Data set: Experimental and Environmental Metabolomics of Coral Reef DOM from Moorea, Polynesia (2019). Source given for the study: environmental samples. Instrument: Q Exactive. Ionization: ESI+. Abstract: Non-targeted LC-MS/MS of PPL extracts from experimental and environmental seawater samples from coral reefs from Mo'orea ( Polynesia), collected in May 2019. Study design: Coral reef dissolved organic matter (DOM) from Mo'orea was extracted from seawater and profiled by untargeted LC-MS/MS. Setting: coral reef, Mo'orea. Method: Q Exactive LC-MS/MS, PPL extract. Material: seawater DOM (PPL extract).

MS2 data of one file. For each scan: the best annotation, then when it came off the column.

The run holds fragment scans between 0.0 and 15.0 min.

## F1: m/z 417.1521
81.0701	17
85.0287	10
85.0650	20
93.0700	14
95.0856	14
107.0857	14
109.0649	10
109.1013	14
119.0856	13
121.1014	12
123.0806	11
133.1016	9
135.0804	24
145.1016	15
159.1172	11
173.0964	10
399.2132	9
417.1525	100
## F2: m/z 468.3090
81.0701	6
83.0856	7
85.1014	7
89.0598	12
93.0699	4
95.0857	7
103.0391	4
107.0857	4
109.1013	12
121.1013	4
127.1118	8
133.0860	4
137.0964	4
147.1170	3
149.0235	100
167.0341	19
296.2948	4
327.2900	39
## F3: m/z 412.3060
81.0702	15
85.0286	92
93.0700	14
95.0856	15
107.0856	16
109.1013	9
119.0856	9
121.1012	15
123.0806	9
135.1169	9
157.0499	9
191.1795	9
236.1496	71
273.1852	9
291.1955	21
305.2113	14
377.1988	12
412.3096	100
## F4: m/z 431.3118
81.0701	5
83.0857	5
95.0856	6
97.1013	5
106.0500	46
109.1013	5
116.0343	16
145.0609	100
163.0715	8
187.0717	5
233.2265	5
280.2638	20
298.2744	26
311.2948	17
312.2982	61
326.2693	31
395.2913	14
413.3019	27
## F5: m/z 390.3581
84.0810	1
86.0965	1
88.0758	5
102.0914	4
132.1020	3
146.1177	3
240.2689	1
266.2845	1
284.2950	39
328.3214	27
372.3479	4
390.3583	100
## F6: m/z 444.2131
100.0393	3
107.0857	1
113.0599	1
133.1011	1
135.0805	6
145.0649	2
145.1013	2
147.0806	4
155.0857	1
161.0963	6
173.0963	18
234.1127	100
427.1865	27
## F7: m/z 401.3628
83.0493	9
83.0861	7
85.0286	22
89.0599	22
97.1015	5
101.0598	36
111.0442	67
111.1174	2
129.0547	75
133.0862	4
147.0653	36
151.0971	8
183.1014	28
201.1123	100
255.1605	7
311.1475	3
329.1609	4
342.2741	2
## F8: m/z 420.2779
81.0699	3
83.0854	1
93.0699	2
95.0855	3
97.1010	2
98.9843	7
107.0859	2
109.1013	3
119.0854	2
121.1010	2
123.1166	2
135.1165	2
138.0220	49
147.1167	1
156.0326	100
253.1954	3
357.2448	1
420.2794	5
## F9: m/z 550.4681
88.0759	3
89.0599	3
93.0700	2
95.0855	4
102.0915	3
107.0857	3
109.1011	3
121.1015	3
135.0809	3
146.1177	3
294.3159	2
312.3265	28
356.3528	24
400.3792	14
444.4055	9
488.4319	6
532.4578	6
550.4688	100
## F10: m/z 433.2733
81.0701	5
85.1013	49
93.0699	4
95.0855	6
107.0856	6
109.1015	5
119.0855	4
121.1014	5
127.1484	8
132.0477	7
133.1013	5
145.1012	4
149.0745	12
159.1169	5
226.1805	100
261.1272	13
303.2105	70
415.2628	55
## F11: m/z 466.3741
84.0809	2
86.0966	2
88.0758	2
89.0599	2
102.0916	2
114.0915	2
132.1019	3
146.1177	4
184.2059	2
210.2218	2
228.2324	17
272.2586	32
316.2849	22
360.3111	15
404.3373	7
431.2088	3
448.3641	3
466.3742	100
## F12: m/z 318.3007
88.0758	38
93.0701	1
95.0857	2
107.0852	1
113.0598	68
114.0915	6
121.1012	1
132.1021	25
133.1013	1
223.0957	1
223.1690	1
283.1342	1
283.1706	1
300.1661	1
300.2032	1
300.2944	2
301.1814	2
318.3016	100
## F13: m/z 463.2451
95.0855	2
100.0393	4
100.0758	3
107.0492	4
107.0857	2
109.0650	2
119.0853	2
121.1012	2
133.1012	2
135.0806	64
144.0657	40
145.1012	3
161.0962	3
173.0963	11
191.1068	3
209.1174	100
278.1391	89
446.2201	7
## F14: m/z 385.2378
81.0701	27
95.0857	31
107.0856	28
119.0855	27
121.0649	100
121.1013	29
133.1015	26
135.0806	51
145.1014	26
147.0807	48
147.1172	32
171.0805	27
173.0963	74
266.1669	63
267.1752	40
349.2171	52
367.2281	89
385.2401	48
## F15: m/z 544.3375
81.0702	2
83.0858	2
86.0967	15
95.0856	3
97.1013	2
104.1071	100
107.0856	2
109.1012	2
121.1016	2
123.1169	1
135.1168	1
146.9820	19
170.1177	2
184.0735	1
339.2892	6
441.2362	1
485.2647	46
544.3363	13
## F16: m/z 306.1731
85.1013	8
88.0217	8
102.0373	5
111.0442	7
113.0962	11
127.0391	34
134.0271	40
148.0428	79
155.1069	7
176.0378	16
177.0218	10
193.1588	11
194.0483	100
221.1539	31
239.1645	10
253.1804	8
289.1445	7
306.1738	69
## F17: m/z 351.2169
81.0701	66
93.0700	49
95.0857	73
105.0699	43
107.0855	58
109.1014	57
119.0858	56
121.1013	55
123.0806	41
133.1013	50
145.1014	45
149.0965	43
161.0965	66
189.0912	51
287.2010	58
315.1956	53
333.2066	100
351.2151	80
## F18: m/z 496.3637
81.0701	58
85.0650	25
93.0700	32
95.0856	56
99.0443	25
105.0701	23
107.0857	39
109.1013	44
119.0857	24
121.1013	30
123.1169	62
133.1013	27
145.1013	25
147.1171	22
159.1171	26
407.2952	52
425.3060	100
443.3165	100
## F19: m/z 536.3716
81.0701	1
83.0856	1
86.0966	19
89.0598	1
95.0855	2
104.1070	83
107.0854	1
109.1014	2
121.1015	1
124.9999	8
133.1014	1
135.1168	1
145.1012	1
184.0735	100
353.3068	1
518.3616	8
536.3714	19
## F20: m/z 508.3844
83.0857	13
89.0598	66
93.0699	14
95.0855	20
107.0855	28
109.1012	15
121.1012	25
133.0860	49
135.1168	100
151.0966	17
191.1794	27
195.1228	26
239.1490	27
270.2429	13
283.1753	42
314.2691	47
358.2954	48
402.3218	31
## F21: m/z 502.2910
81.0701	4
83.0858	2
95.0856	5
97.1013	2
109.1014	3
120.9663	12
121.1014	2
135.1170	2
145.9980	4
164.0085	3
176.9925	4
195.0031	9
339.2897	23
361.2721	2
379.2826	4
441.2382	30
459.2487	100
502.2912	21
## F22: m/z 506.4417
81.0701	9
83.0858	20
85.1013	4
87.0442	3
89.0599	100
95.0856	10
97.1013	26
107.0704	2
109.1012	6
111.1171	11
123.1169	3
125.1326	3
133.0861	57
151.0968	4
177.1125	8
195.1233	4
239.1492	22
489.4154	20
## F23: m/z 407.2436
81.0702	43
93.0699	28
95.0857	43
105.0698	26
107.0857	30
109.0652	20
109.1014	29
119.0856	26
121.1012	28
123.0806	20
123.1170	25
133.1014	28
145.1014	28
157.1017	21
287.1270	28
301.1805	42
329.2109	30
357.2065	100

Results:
F1 (417.1521): C20H26NaO8+; most likely C20H26O8 as [M+Na]+. No structure assigned. Observed at 9.21 min.
Annotated peaks: m/z 81.0701 C6H9+; m/z 85.0287 C4H5O2+; m/z 85.0650 C5H9O+; m/z 93.0700 C7H9+; m/z 95.0856 C7H11+; m/z 107.0857 C8H11+; m/z 109.0649 C7H9O+; m/z 109.1013 C8H13+; m/z 119.0856 C9H11+; m/z 121.1014 C9H13+; m/z 123.0806 C8H11O+; m/z 133.1016 C10H13+; m/z 135.0804 C9H11O+; m/z 145.1016 C11H13+; m/z 159.1172 C12H15+; m/z 173.0964 C12H13O+; m/z 417.1525 C20H26NaO8+ precursor
Chance of each structure for C20H26O8 [M+Na]+: 6-[2-(5-carboxypentoxycarbonyl)benzoyl]oxyhexanoic acid, O=C(O)CCCCCOC(=O)c1ccccc1C(=O)OCCCCCC(=O)O: 13%; none of these: 87%
F2 (468.3090): [M+H]+ of LPE 17:0, C22H46NO7P (rule-based lipid annotation). Observed at 10.58 min.
Annotated peaks: m/z 81.0701 C6H9+; m/z 83.0856 C6H11+; m/z 85.1014 C6H13+; m/z 89.0598 C4H9O2+; m/z 95.0857 C7H11+; m/z 109.1013 C8H13+; m/z 121.1013 C9H13+; m/z 127.1118 C8H15O+; m/z 137.0964 C9H13O+; m/z 149.0235 C8H5O3+; m/z 167.0341 C8H7O4+; m/z 327.2900 C20H39O3+ loss of C2H8NO4P
F3 (412.3060): Level 3: CAR 16:2;O | C23H41NO5 | [M+H]+. Observed at 8.26 min.
Annotated peaks: m/z 81.0702 C6H9+; m/z 85.0286 C4H5O2+; m/z 93.0700 C7H9+; m/z 95.0856 C7H11+; m/z 107.0856 C8H11+; m/z 109.1013 C8H13+; m/z 119.0856 C9H11+; m/z 121.1012 C9H13+; m/z 123.0806 C8H11O+; m/z 135.1169 C10H15+; m/z 157.0499 C7H9O4+; m/z 191.1795 C14H23+; m/z 236.1496 C10H22NO5+ loss of C13H20; m/z 412.3096 C23H42NO5+ precursor
F4 (431.3118): C22H43N2O6+; most likely C22H42N2O6 as [M+H]+. No structure assigned. Likely class: Carboxylic acids and derivatives. Observed at 10.40 min.
Annotated peaks: m/z 81.0701 C6H9+; m/z 83.0857 C6H11+; m/z 95.0856 C7H11+; m/z 97.1013 C7H13+; m/z 106.0500 C3H8NO3+; m/z 109.1013 C8H13+; m/z 116.0343 C4H6NO3+; m/z 145.0609 C5H9N2O3+; m/z 163.0715 C5H11N2O4+; m/z 187.0717 C7H11N2O4+; m/z 233.2265 C17H29+ loss of C5H14N2O6; m/z 280.2638 C18H34NO+ loss of C4H9NO5; m/z 298.2744 C18H36NO2+ loss of C4H7NO4; m/z 311.2948 C20H39O2+ loss of C2H4N2O4; m/z 326.2693 C19H36NO3+ loss of C3H7NO3; m/z 395.2913 C22H39N2O4+ loss of 2 H2O; m/z 413.3019 C22H41N2O5+ loss of H2O
Chance of each structure for C22H42N2O6 [M+H]+: N-3-hydroxy-13-methyl-hexadecanoyl glycyl-serine, CC(C)CCCCCCCCCCCC(O)CC(=O)NCC(=O)NC(CO)C(=O)O: 12%; CCCCCCCCCCCCCCC(O)CC(=O)NCC(=O)NC(CO)C(=O)O (in silico): 5%; none of these: 83%
F5 (390.3581): Best ion formula, uncertain: C22H48NO4+. Observed at 9.56 min.
Annotated peaks: m/z 88.0758 C4H10NO+; m/z 102.0914 C5H12NO+; m/z 132.1020 C6H14NO2+; m/z 146.1177 C7H16NO2+; m/z 284.2950 C18H38NO+ loss of C4H10O3; m/z 328.3214 C20H42NO2+ loss of C2H6O2; m/z 372.3479 C22H46NO3+ loss of H2O; m/z 390.3583 C22H48NO4+ precursor
Chance of each structure for C22H47NO4 [M+H]+: CCCCCCCCCCCCCCN(CCOCCO)CCOCCO: 26%; none of these: 74%
F6 (444.2131): Composition C23H30N3O6+; not identified further. Likely class: Benzene and substituted derivatives. Observed at 8.20 min.
Annotated peaks: m/z 135.0805 C9H11O+; m/z 161.0963 C11H13O+; m/z 173.0963 C12H13O+; m/z 234.1127 C13H16NO3+; m/z 427.1865 C23H27N2O6+ loss of NH3
F7 (401.3628): Best formula C24H48O4 as [M+H]+; not identified further. Observed at 12.09 min.
Annotated peaks: m/z 83.0493 C5H7O+; m/z 83.0861 C6H11+; m/z 85.0286 C4H5O2+; m/z 97.1015 C7H13+; m/z 101.0598 C5H9O2+; m/z 111.0442 C6H7O2+; m/z 129.0547 C6H9O3+; m/z 147.0653 C6H11O4+; m/z 151.0971 C6H15O4+
F8 (420.2779): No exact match. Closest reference: FA 18:1 amide of taurine ([M+H]+ 390.2673), shifted by +30.0106 (+CH2O). (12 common, 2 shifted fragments) So [M+H]+ of C21H41NO5S. Treat the relationship as a lead only. Observed at 10.64 min.
Annotated peaks: m/z 81.0699 C6H9+; m/z 83.0854 C6H11+; m/z 93.0699 C7H9+; m/z 95.0855 C7H11+; m/z 97.1010 C7H13+; m/z 107.0859 C8H11+; m/z 109.1013 C8H13+; m/z 121.1010 C9H13+; m/z 123.1166 C9H15+; m/z 135.1165 C10H15+; m/z 138.0220 C3H8NO3S+; m/z 156.0326 C3H10NO4S+; m/z 420.2794 C21H42NO5S+ precursor
F9 (550.4681): C30H64NO7+ fits the precursor and fragments; [M+H]+ of C30H63NO7. Structure not assigned. Observed at 10.01 min.
Annotated peaks: m/z 88.0759 C4H10NO+; m/z 93.0700 C7H9+; m/z 95.0855 C7H11+; m/z 102.0915 C5H12NO+; m/z 107.0857 C8H11+; m/z 109.1011 C8H13+; m/z 121.1015 C9H13+; m/z 135.0809 C9H11O+; m/z 146.1177 C7H16NO2+; m/z 294.3159 C20H40N+; m/z 312.3265 C20H42NO+; m/z 356.3528 C22H46NO2+ loss of C8H18O5; m/z 400.3792 C24H50NO3+ loss of C6H14O4; m/z 444.4055 C26H54NO4+ loss of C4H10O3; m/z 488.4319 C28H58NO5+ loss of C2H6O2; m/z 532.4578 C30H62NO6+ loss of H2O; m/z 550.4688 C30H64NO7+ precursor
F10 (433.2733): C21H41N2O5S+; most likely C21H40N2O5S as [M+H]+. No structure assigned. Observed at 9.58 min.
Annotated peaks: m/z 81.0701 C6H9+; m/z 85.1013 C6H13+; m/z 93.0699 C7H9+; m/z 95.0855 C7H11+; m/z 107.0856 C8H11+; m/z 109.1015 C8H13+; m/z 121.1014 C9H13+; m/z 127.1484 C9H19+; m/z 132.0477 C5H10NOS+; m/z 133.1013 C10H13+; m/z 145.1012 C11H13+; m/z 149.0745 C5H13N2OS+; m/z 159.1169 C12H15+; m/z 226.1805 C13H24NO2+; m/z 261.1272 C11H21N2O3S+ loss of C10H20O2; m/z 303.2105 C15H31N2O2S+ loss of C6H10O3; m/z 415.2628 C21H39N2O4S+ loss of H2O
F11 (466.3741): Best ion formula, uncertain: C24H52NO7+. Observed at 7.59 min.
Annotated peaks: m/z 84.0809 C5H10N+; m/z 86.0966 C5H12N+; m/z 88.0758 C4H10NO+; m/z 102.0916 C5H12NO+; m/z 114.0915 C6H12NO+; m/z 132.1019 C6H14NO2+; m/z 146.1177 C7H16NO2+; m/z 184.2059 C12H26N+; m/z 210.2218 C14H28N+; m/z 228.2324 C14H30NO+; m/z 272.2586 C16H34NO2+ loss of C8H18O5; m/z 316.2849 C18H38NO3+ loss of C6H14O4; m/z 360.3111 C20H42NO4+ loss of C4H10O3; m/z 404.3373 C22H46NO5+ loss of C2H6O2; m/z 448.3641 C24H50NO6+ loss of H2O; m/z 466.3742 C24H52NO7+ precursor
F12 (318.3007): C18H40NO3+; most likely C18H39NO3 as [M+H]+. No structure assigned. Likely class: Organooxygen compounds. Observed at 9.35 min.
Annotated peaks: m/z 88.0758 C4H10NO+; m/z 113.0598 C6H9O2+; m/z 114.0915 C6H12NO+; m/z 132.1021 C6H14NO2+ loss of C12H26O; m/z 318.3016 C18H40NO3+ precursor
F13 (463.2451): C24H35N2O7+; most likely C24H31NO7 as [M+NH4]+. No structure assigned. Likely class: Benzene and substituted derivatives. Observed at 7.26 min.
Annotated peaks: m/z 100.0393 C4H6NO2+; m/z 135.0806 C9H11O+; m/z 144.0657 C6H10NO3+; m/z 173.0963 C12H13O+; m/z 209.1174 C12H17O3+; m/z 278.1391 C15H20NO4+ loss of C9H15NO3
F14 (385.2378): Composition C24H33O4+; not identified further. Likely class: Steroids and steroid derivatives. Observed at 7.66 min.
Annotated peaks: m/z 81.0701 C6H9+; m/z 95.0857 C7H11+; m/z 107.0856 C8H11+; m/z 119.0855 C9H11+; m/z 121.0649 C8H9O+; m/z 121.1013 C9H13+; m/z 133.1015 C10H13+; m/z 135.0806 C9H11O+; m/z 145.1014 C11H13+; m/z 147.0807 C10H11O+; m/z 147.1172 C11H15+; m/z 171.0805 C12H11O+; m/z 173.0963 C12H13O+; m/z 266.1669 C19H22O+•; m/z 267.1752 C19H23O+ loss of C5H10O3; m/z 349.2171 C24H29O2+ loss of 2 H2O; m/z 367.2281 C24H31O3+ loss of H2O; m/z 385.2401 C24H33O4+ precursor
F15 (544.3375): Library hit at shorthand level: LPC 18:1 | C26H52NO7P | [M+Na]+. The chain is known only by its carbons and double bonds. Compound class: lysophosphatidylcholine. Observed at 10.45 min.
Annotated peaks: m/z 81.0702 C6H9+; m/z 83.0858 C6H11+; m/z 86.0967 C5H12N+; m/z 95.0856 C7H11+; m/z 97.1013 C7H13+; m/z 104.1071 C5H14NO+; m/z 109.1012 C8H13+; m/z 135.1168 C10H15+; m/z 146.9820 C2H5NaO4P+; m/z 339.2892 C21H39O3+; m/z 485.2647 C23H43NaO7P+ loss of C3H9N; m/z 544.3363 C26H52NNaO7P+ precursor
F16 (306.1731): C14H28NO4S+ fits the precursor and fragments; [M+H]+ of C14H27NO4S. Structure not assigned. Observed at 7.39 min.
Annotated peaks: m/z 85.1013 C6H13+; m/z 88.0217 C3H6NS+; m/z 102.0373 C4H8NS+; m/z 111.0442 C6H7O2+ loss of C8H21NO2S; m/z 113.0962 C7H13O+ loss of C7H15NO3S; m/z 127.0391 C6H7O3+ loss of C8H21NOS; m/z 134.0271 C4H8NO2S+ loss of C10H20O2; m/z 148.0428 C5H10NO2S+ loss of C9H18O2; m/z 155.1069 C9H15O2+ loss of C5H13NO2S; m/z 176.0378 C6H10NO3S+ loss of C8H18O; m/z 177.0218 C6H9O4S+ loss of C8H19N; m/z 193.1588 C13H21O+ loss of CH7NO3S; m/z 194.0483 C6H12NO4S+ loss of C8H16; m/z 221.1539 C14H21O2+ loss of H7NO2S; m/z 239.1645 C14H23O3+ loss of H5NOS; m/z 306.1738 C14H28NO4S+ precursor
F17 (351.2169): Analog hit: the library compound | CC1CCC2(CO)C(C(=O)O)=CCCC2C1(C)CCC(CO)CCO | [M+H-2H2O]+ | delta +31.9898 | +O2. 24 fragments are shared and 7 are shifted. That gives C20H31O5+. The link is tentative. Observed at 9.13 min.
Annotated peaks: m/z 81.0701 C6H9+; m/z 93.0700 C7H9+; m/z 95.0857 C7H11+; m/z 105.0699 C8H9+; m/z 107.0855 C8H11+; m/z 109.1014 C8H13+; m/z 119.0858 C9H11+; m/z 121.1013 C9H13+; m/z 133.1013 C10H13+; m/z 145.1014 C11H13+; m/z 161.0965 C11H13O+ loss of C9H18O4; m/z 189.0912 C12H13O2+ loss of C8H18O3; m/z 287.2010 C19H27O2+ loss of CH2O2 + H2O; m/z 315.1956 C20H27O3+ loss of 2 H2O; m/z 333.2066 C20H29O4+ loss of H2O; m/z 351.2151 C20H31O5+ precursor
F18 (496.3637): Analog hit: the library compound | CCC1C(O)C2C(CC(O)C3(C)C(C(C)CC(C)C(=O)O)CCC23)C2(C)CCC(O)CC12 | [M+NH4]+ | delta +27.9949 | +CO. 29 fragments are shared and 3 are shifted. Formula C28H46O6, [M+NH4]+. Treat the relationship as a lead only. Observed at 9.18 min.
Annotated peaks: m/z 81.0701 C6H9+; m/z 93.0700 C7H9+; m/z 95.0856 C7H11+; m/z 105.0701 C8H9+; m/z 107.0857 C8H11+; m/z 109.1013 C8H13+; m/z 119.0857 C9H11+; m/z 121.1013 C9H13+; m/z 123.1169 C9H15+; m/z 133.1013 C10H13+; m/z 145.1013 C11H13+; m/z 147.1171 C11H15+; m/z 159.1171 C12H15+; m/z 425.3060 C28H41O3+ loss of H9NO3; m/z 443.3165 C28H43O4+ loss of 2 H2O + NH3
F19 (536.3716): Level 3: LPC 19:1 | C27H54NO7P | [M+H]+. Observed at 10.72 min.
Annotated peaks: m/z 86.0966 C5H12N+; m/z 104.1070 C5H14NO+; m/z 124.9999 C2H6O4P+; m/z 184.0735 C5H15NO4P+; m/z 518.3616 C27H53NO6P+ loss of H2O; m/z 536.3714 C27H55NO7P+ precursor
F20 (508.3844): Best ion formula, uncertain: C26H54NO8+. Observed at 9.83 min.
Annotated peaks: m/z 83.0857 C6H11+; m/z 89.0598 C4H9O2+; m/z 93.0699 C7H9+; m/z 95.0855 C7H11+; m/z 107.0855 C8H11+; m/z 109.1012 C8H13+; m/z 121.1012 C9H13+; m/z 133.0860 C6H13O3+; m/z 135.1168 C10H15+; m/z 151.0966 C6H15O4+; m/z 191.1794 C14H23+; m/z 195.1228 C8H19O5+; m/z 239.1490 C10H23O6+; m/z 270.2429 C16H32NO2+; m/z 283.1753 C12H27O7+; m/z 314.2691 C18H36NO3+ loss of C8H18O5; m/z 358.2954 C20H40NO4+ loss of C6H14O4; m/z 402.3218 C22H44NO5+ loss of C4H10O3
F21 (502.2910): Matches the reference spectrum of LPE 18:1: C23H46NO7P, ion [M+Na]+. Class: lysophosphatidylethanolamine. Observed at 10.39 min.
Annotated peaks: m/z 145.9980 C2H6NNaO3P+; m/z 164.0085 C2H8NNaO4P+; m/z 176.9925 C3H7NaO5P+; m/z 195.0031 C3H9NaO6P+; m/z 339.2897 C21H39O3+ loss of C2H7NNaO4P; m/z 361.2721 C21H38NaO3+ loss of C2H8NO4P; m/z 379.2826 C21H40NaO4+ loss of C2H6NO3P; m/z 441.2382 C21H39NaO6P+ loss of C2H7NO; m/z 459.2487 C21H41NaO7P+ loss of C2H5N; m/z 502.2912 C23H46NNaO7P+ precursor
F22 (506.4417): C28H60NO6+; most likely C28H56O6 as [M+NH4]+. No structure assigned. Likely class: Organooxygen compounds. Observed at 12.05 min.
Annotated peaks: m/z 81.0701 C6H9+; m/z 83.0858 C6H11+; m/z 95.0856 C7H11+; m/z 97.1013 C7H13+; m/z 109.1012 C8H13+; m/z 111.1171 C8H15+; m/z 151.0968 C6H15O4+; m/z 195.1233 C8H19O5+; m/z 239.1492 C10H23O6+; m/z 489.4154 C28H57O6+ loss of NH3
Chance of each structure for C28H56O6 [M+NH4]+: CCCCCCCCC=CCCCCCCCCOCCOCCOCCOCCOCCO: 49%; none of these: 51%
F23 (407.2436): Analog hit: 5-[5-(acetyloxymethyl)-1,2,4a-trimethyl-7-oxo-3,4,8,8a-tetrahydro-2H-naphthalen-1-yl]-3-methylpentanoic acid | CC(=O)OCC1=CC(=O)CC2C1(C)CCC(C)C2(C)CCC(C)CC(=O)O | [M+H]+ | delta +27.9949 | +CO. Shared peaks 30, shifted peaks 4. Likely C23H34O6, observed as [M+H]+. The scaffold is a hypothesis. Observed at 10.04 min.
Annotated peaks: m/z 81.0702 C6H9+; m/z 93.0699 C7H9+; m/z 95.0857 C7H11+; m/z 105.0698 C8H9+; m/z 107.0857 C8H11+; m/z 109.0652 C7H9O+; m/z 109.1014 C8H13+; m/z 119.0856 C9H11+; m/z 121.1012 C9H13+; m/z 123.0806 C8H11O+; m/z 123.1170 C9H15+; m/z 133.1014 C10H13+; m/z 145.1014 C11H13+; m/z 157.1017 C12H13+
